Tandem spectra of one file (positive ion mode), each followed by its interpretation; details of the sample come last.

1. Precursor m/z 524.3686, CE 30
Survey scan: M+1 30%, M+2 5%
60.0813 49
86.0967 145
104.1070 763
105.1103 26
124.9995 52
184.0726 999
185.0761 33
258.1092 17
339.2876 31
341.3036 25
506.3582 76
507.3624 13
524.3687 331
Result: Level 3: LPC 18:0 | C26H54NO7P | [M+H]+. Eluted at 693 s.
Fragment ions: m/z 524.3687 precursor | m/z 506.3582 C26H53NO6P+ | m/z 184.0726 C5H15NO4P+ | m/z 124.9995 C2H6O4P+ | m/z 104.1070 C5H14NO+ | m/z 86.0967 C5H12N+ | m/z 60.0813 C3H10N+

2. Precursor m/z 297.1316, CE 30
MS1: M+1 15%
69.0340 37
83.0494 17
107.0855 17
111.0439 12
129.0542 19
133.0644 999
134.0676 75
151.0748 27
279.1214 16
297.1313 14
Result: Ion C15H21O6+, likely [M+H]+ of C15H20O6; structure open. Eluted at 694 s.
Fragment ions: m/z 297.1313 precursor | m/z 133.0644 C9H9O+

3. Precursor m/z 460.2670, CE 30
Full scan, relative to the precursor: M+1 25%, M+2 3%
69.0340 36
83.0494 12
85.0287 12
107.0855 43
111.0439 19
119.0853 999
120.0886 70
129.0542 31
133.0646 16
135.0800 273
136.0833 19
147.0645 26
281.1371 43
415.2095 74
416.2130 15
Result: The ion is best explained as C26H38NO6+. Eluted at 698 s.
Fragment ions: m/z 415.2095 C24H31O6+ | m/z 281.1371 C15H21O5+ | m/z 135.0800 C9H11O+ | m/z 119.0853 C9H11+ | m/z 107.0855 C8H11+

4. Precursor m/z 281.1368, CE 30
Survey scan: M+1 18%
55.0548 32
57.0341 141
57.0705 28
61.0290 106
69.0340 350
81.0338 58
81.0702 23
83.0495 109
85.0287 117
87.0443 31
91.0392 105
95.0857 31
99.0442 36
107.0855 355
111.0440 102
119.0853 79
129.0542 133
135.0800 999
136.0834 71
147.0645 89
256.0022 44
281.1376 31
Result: Ion formula C15H21O5+; adduct and structure open. Eluted at 699 s.
Possible structures for C15H22O6 [M+H-H2O]+ (probability): 0.27 Cc1ccc(C2OC(CO)C(O)C(C(O)CO)O2)cc1C | 0.09 Cc1ccc(C2OCC(O)C(C(O)C(O)CO)O2)cc1C | 0.07 Cc1ccc(C2OCC(O)C(C(O)C(O)CO)O2)c(C)c1 | 0.57 not listed
Fragment ions: m/z 281.1376 precursor | m/z 147.0645 C6H11O4+ | m/z 135.0800 C9H11O+ | m/z 129.0542 C6H9O3+ | m/z 119.0853 C9H11+ | m/z 111.0440 C6H7O2+ | m/z 107.0855 C8H11+ | m/z 91.0392 C3H7O3+ | m/z 85.0287 C4H5O2+ | m/z 83.0495 C5H7O+ | m/z 81.0338 C5H5O+ | m/z 69.0340 C4H5O+ | m/z 61.0290 C2H5O2+ | m/z 57.0341 C3H5O+

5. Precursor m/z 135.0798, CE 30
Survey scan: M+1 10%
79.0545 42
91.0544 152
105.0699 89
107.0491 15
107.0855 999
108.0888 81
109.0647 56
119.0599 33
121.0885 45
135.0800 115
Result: Ion formula C9H11O+; adduct and structure open. Likely class: Benzene and substituted derivatives. Eluted at 699 s.
Fragment ions: m/z 135.0800 precursor | m/z 109.0647 C7H9O+ | m/z 107.0855 C8H11+ | m/z 105.0699 C8H9+ | m/z 91.0544 C7H7+ | m/z 79.0545 C6H7+

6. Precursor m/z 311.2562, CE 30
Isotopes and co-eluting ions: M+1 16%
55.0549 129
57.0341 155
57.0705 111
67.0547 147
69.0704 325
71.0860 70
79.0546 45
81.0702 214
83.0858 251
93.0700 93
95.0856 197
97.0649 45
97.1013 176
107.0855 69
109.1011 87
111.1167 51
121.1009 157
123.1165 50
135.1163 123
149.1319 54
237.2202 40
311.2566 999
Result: Ion formula C19H35O3+; adduct and structure open. Likely class: Glycerolipids. Possibly formed in the source. Eluted at 700 s.
Fragment ions: m/z 311.2566 precursor | m/z 237.2202 C16H29O+ | m/z 149.1319 C11H17+ | m/z 135.1163 C10H15+ | m/z 123.1165 C9H15+ | m/z 121.1009 C9H13+ | m/z 111.1167 C8H15+ | m/z 109.1011 C8H13+ | m/z 107.0855 C8H11+ | m/z 97.1013 C7H13+ | m/z 97.0649 C6H9O+ | m/z 95.0856 C7H11+ | m/z 93.0700 C7H9+ | m/z 83.0858 C6H11+ | m/z 81.0702 C6H9+ | m/z 79.0546 C6H7+ | m/z 71.0860 C5H11+ | m/z 69.0704 C5H9+ | m/z 67.0547 C5H7+ | m/z 57.0705 C4H9+ | m/z 57.0341 C3H5O+ | m/z 55.0549 C4H7+

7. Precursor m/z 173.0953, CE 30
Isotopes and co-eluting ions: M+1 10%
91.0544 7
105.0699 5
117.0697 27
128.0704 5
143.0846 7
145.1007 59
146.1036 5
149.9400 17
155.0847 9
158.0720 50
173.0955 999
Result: Ion formula C12H13O+; adduct and structure open. Possibly formed in the source. Eluted at 704 s.
Fragment ions: m/z 173.0955 precursor | m/z 158.0720 C11H10O+• | m/z 155.0847 C12H11+ | m/z 145.1007 C11H13+ | m/z 143.0846 C11H11+ | m/z 117.0697 C9H9+ | m/z 105.0699 C8H9+ | m/z 91.0544 C7H7+

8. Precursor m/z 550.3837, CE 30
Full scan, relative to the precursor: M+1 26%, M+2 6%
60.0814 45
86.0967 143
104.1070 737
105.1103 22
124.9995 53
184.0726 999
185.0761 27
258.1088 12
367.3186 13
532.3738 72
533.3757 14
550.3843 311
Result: [M+H]+ of LPC 20:1, C28H56NO7P (rule-based lipid annotation). The chain is known only by its carbons and double bonds. Eluted at 711 s.
Fragment ions: m/z 550.3843 precursor | m/z 532.3738 C28H55NO6P+ | m/z 184.0726 C5H15NO4P+ | m/z 124.9995 C2H6O4P+ | m/z 104.1070 C5H14NO+ | m/z 86.0967 C5H12N+ | m/z 60.0814 C3H10N+

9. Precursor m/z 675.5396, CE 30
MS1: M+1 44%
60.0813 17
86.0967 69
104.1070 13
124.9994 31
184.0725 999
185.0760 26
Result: Level 3: SM 32:1;O2 | C37H75N2O6P | [M+H]+. Eluted at 729 s.
Fragment ions: m/z 184.0725 C5H15NO4P+ | m/z 86.0967 C5H12N+

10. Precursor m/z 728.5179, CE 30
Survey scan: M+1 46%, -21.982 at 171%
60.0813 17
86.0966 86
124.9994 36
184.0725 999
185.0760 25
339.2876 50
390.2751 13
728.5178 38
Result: Ion C40H75NO8P+, likely [M+H]+ of C40H74NO8P; structure open. Likely class: Glycerophospholipids. Eluted at 731 s.
Fragment ions: m/z 728.5178 precursor | m/z 184.0725 C5H15NO4P+ | m/z 86.0966 C5H12N+

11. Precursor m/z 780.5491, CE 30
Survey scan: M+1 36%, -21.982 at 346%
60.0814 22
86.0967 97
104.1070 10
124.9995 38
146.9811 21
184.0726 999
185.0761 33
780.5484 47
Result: Ion formula C42H80NNaO8P+; adduct and structure open. Likely class: Glycerophospholipids. This ion alone may not settle the call. Eluted at 732 s.
Fragment ions: m/z 780.5484 precursor | m/z 86.0967 C5H12N+

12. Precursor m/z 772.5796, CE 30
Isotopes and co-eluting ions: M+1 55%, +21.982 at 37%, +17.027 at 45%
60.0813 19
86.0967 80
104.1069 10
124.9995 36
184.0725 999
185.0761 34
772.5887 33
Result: Ion formula C43H83NO8P+; adduct and structure open. Likely class: Glycerophospholipids. Eluted at 732 s.
Fragment ions: m/z 772.5887 precursor | m/z 184.0725 C5H15NO4P+ | m/z 86.0967 C5H12N+

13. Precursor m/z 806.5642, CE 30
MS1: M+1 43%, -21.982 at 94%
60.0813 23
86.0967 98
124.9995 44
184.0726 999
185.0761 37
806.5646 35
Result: Lipid: PC 38:6 (C46H80NO8P, [M+H]+). Eluted at 734 s.
Fragment ions: m/z 806.5646 precursor | m/z 184.0726 C5H15NO4P+ | m/z 124.9995 C2H6O4P+ | m/z 86.0967 C5H12N+

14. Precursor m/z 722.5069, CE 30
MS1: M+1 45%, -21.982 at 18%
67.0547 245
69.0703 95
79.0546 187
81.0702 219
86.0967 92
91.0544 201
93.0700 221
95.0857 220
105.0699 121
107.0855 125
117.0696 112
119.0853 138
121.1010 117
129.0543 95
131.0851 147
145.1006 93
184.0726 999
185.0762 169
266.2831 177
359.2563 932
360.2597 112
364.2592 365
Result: Ion formula C41H73NO7P+; adduct and structure open. Likely class: Glycerophospholipids. Eluted at 734 s.
Fragment ions: m/z 364.2592 C22H36O4+• | m/z 266.2831 C18H36N+ | m/z 184.0726 C5H15NO4P+ | m/z 145.1006 C11H13+ | m/z 131.0851 C10H11+ | m/z 129.0543 C6H9O3+ | m/z 121.1010 C9H13+ | m/z 119.0853 C9H11+ | m/z 117.0696 C9H9+ | m/z 107.0855 C8H11+ | m/z 105.0699 C8H9+ | m/z 95.0857 C7H11+ | m/z 93.0700 C7H9+ | m/z 91.0544 C7H7+ | m/z 86.0967 C5H12N+ | m/z 81.0702 C6H9+ | m/z 79.0546 C6H7+ | m/z 69.0703 C5H9+ | m/z 67.0547 C5H7+

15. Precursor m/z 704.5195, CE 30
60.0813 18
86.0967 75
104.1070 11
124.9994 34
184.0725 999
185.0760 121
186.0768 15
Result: Ion C38H75NO8P+, likely [M+H]+ of C38H74NO8P; structure open. Likely class: Glycerophospholipids. Eluted at 734 s.
Fragment ions: m/z 184.0725 C5H15NO4P+ | m/z 86.0967 C5H12N+

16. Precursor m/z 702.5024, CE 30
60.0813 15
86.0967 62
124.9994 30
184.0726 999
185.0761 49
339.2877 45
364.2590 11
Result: Ion C38H73NO8P+, likely [M+H]+ of C38H72NO8P; structure open. Likely class: Glycerophospholipids. Eluted at 736 s.
Fragment ions: m/z 184.0726 C5H15NO4P+ | m/z 86.0967 C5H12N+

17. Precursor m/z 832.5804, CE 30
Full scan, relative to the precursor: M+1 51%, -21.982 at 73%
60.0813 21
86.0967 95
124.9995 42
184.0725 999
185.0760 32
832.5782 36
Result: Fragments are those of a phosphatidylcholine. Mass fits PC 40:7, C48H82NO8P, as [M+H]+. Eluted at 736 s.
Fragment ions: m/z 832.5782 precursor | m/z 184.0725 C5H15NO4P+ | m/z 124.9995 C2H6O4P+ | m/z 86.0967 C5H12N+

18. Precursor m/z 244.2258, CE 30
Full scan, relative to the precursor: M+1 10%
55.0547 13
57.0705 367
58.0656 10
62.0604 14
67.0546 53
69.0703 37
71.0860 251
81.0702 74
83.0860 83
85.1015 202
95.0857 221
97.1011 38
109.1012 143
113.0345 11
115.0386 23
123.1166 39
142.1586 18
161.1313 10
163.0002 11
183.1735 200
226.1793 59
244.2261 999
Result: Ion formula C14H30NO2+; adduct and structure open. Eluted at 738 s.
Fragment ions: m/z 244.2261 precursor | m/z 183.1735 C12H23O+ | m/z 142.1586 C9H20N+ | m/z 123.1166 C9H15+ | m/z 109.1012 C8H13+ | m/z 97.1011 C7H13+ | m/z 95.0857 C7H11+ | m/z 85.1015 C6H13+ | m/z 83.0860 C6H11+ | m/z 81.0702 C6H9+ | m/z 71.0860 C5H11+ | m/z 69.0703 C5H9+ | m/z 67.0546 C5H7+ | m/z 57.0705 C4H9+

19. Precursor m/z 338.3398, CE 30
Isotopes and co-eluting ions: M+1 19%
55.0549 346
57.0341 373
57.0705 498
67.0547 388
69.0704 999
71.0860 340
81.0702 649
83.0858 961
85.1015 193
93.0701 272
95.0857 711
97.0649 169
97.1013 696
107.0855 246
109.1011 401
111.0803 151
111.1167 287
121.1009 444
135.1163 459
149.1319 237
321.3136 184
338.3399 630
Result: Ion formula C22H44NO+; adduct and structure open. Likely class: Fatty Acyls. Eluted at 744 s.
Fragment ions: m/z 338.3399 precursor | m/z 149.1319 C11H17+ | m/z 135.1163 C10H15+ | m/z 121.1009 C9H13+ | m/z 111.1167 C8H15+ | m/z 111.0803 C7H11O+ | m/z 109.1011 C8H13+ | m/z 107.0855 C8H11+ | m/z 97.1013 C7H13+ | m/z 97.0649 C6H9O+ | m/z 95.0857 C7H11+ | m/z 93.0701 C7H9+ | m/z 85.1015 C6H13+ | m/z 83.0858 C6H11+ | m/z 81.0702 C6H9+ | m/z 71.0860 C5H11+ | m/z 69.0704 C5H9+ | m/z 67.0547 C5H7+ | m/z 57.0705 C4H9+ | m/z 57.0341 C3H5O+ | m/z 55.0549 C4H7+

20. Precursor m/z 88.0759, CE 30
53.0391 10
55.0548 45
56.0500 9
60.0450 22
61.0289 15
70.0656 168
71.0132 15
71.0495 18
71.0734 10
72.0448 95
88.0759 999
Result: Ion formula C4H10NO+; adduct and structure open. Eluted at 744 s.
Possible structures for C4H9NO [M+H]+ (probability): 0.17 Isobutyramide, CC(C)C(N)=O | 0.17 Dimethylacetamide, CC(=O)N(C)C | 0.13 Butyramide, CCCC(N)=O | 0.04 2-amino-2-methylcyclopropan-1-ol, CC1(N)CC1O | 0.04 butanal oxime, CCCC=NO | 0.45 not listed
Fragment ions: m/z 88.0759 precursor | m/z 72.0448 C3H6NO+ | m/z 71.0495 C4H7O+ | m/z 70.0656 C4H8N+ | m/z 60.0450 C2H6NO+ | m/z 56.0500 C3H6N+ | m/z 53.0391 C4H5+

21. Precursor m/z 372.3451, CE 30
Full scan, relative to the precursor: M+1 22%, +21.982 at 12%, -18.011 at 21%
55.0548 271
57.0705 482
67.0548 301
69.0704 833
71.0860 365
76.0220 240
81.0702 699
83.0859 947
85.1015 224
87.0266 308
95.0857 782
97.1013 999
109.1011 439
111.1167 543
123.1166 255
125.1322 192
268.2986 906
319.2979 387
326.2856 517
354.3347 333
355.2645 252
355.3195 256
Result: Ion formula C22H46NO3+; adduct and structure open. Eluted at 748 s.
Fragment ions: m/z 355.3195 C22H43O3+ | m/z 268.2986 C18H38N+ | m/z 125.1322 C9H17+ | m/z 123.1166 C9H15+ | m/z 111.1167 C8H15+ | m/z 109.1011 C8H13+ | m/z 97.1013 C7H13+ | m/z 95.0857 C7H11+ | m/z 85.1015 C6H13+ | m/z 83.0859 C6H11+ | m/z 81.0702 C6H9+ | m/z 71.0860 C5H11+ | m/z 69.0704 C5H9+ | m/z 67.0548 C5H7+ | m/z 57.0705 C4H9+ | m/z 55.0548 C4H7+

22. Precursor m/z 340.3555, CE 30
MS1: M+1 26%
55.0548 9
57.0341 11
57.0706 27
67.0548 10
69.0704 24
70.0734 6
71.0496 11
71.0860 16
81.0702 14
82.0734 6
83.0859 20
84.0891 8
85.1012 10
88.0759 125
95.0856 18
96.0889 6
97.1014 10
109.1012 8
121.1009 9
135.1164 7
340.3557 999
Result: Ion formula C22H46NO+; adduct and structure open. Eluted at 750 s.
Possible structures (probability): 0.33 Docosanamide, CCCCCCCCCCCCCCCCCCCCCC(N)=O as [M+H]+ | 0.06 docos-1-en-1-one, CCCCCCCCCCCCCCCCCCCCC=C=O as [M+NH4]+ | 0.04 docos-13-en-2-one, CCCCCCCCC=CCCCCCCCCCCC(C)=O as [M+NH4]+ | 0.03 2-methylidenehenicosanal, C=C(C=O)CCCCCCCCCCCCCCCCCCC as [M+NH4]+ | 0.54 not listed
Fragment ions: m/z 340.3557 precursor | m/z 135.1164 C10H15+ | m/z 121.1009 C9H13+ | m/z 109.1012 C8H13+ | m/z 97.1014 C7H13+ | m/z 95.0856 C7H11+ | m/z 88.0759 C4H10NO+ | m/z 85.1012 C6H13+ | m/z 83.0859 C6H11+ | m/z 81.0702 C6H9+ | m/z 71.0860 C5H11+ | m/z 71.0496 C4H7O+ | m/z 69.0704 C5H9+ | m/z 67.0548 C5H7+ | m/z 57.0706 C4H9+ | m/z 57.0341 C3H5O+ | m/z 55.0548 C4H7+

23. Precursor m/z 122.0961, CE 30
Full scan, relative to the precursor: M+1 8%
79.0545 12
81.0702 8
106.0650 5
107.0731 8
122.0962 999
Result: Ion formula C8H12N+; adduct and structure open. Eluted at 752 s.
Fragment ions: m/z 122.0962 precursor | m/z 107.0731 C7H9N+• | m/z 106.0650 C7H8N+ | m/z 81.0702 C6H9+ | m/z 79.0545 C6H7+

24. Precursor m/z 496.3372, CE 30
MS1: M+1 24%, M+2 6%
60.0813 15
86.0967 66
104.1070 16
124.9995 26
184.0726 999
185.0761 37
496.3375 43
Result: Ion formula C24H51NO7P+; adduct and structure open. Likely class: Glycerophospholipids. Eluted at 753 s.
Fragment ions: m/z 496.3375 precursor | m/z 184.0726 C5H15NO4P+ | m/z 86.0967 C5H12N+

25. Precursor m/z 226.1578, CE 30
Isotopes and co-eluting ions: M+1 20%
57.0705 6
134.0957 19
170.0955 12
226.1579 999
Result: Ion formula C16H20N+; adduct and structure open. Likely class: Benzene and substituted derivatives. Eluted at 753 s.
Fragment ions: m/z 226.1579 precursor | m/z 170.0955 C12H12N+ | m/z 134.0957 C9H12N+ | m/z 57.0705 C4H9+

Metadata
Species: Homo sapiens
Method: positive mode, HSS T3 reversed phase
Treatment: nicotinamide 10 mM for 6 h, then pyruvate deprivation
Strain: RKO
Time: 72 h pyruvate deprivation
Genotype: SIRT3 knockdown (shSIRT3)
Material: colorectal cancer cells
Title: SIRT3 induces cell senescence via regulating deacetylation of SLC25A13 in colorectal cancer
